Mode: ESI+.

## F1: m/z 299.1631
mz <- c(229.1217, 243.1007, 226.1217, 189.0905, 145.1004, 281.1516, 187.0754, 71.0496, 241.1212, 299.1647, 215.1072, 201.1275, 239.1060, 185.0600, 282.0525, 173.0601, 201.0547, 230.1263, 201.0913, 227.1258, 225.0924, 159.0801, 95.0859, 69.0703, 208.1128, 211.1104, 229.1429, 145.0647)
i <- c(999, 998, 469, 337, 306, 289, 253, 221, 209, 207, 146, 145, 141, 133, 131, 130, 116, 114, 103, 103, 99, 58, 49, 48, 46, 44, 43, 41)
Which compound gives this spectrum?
Ion formula C19H23O3+; adduct and structure open. Confidence 0.97. Observed at 9.1 min.
Assigned peaks: 299.1647 precursor | 243.1007 C15H15O3+ loss of C4H8 | 241.1212 C16H17O2+ loss of C3H6O | 239.1060 C16H15O2+ loss of C3H8O | 229.1217 C15H17O2+ loss of C4H6O | 215.1072 C14H15O2+ loss of C5H8O | 201.1275 C14H17O+ loss of C5H6O2 | 201.0913 C13H13O2+ loss of C6H10O | 201.0547 C12H9O3+ loss of C7H14 | 189.0905 C12H13O2+ loss of C7H10O | 187.0754 C12H11O2+ loss of C7H12O | 185.0600 C12H9O2+ loss of C7H14O | 173.0601 C11H9O2+ loss of C8H14O | 159.0801 C11H11O+ loss of C8H12O2 | 145.1004 C11H13+ loss of C8H10O3 | 145.0647 C10H9O+ loss of C9H14O2 | 95.0859 C7H11+ | 71.0496 C4H7O+ | 69.0703 C5H9+
Possible structures for C19H22O3 [M+H]+ (probability): CCCC(=O)C12C=Cc3c(CC=C(C)C)ccc(O)c3C1O2 (in silico), p=7% | Auroglaucin, CC=CC=CC=Cc1c(O)cc(CC=C(C)C)c(O)c1C=O, p=7% | CCCC=C1OC1=Cc1ccc(CC=C(C)C)c(O)c1C=O, p=4% | euroticin B, CC1C=CC2CCc3c(O)cc4c(c3C2O1)OC(C)(C)C=C4, p=3% | something else, p=79%

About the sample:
The study covers: Bacteria, Fungi
MS platform: Q Exactive Plus
Preparation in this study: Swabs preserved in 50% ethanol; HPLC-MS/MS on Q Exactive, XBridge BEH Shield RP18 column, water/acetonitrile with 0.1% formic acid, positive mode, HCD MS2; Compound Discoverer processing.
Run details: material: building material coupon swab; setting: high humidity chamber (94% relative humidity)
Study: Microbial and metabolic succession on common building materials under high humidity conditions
Tags: metabolomics, built environment
Repository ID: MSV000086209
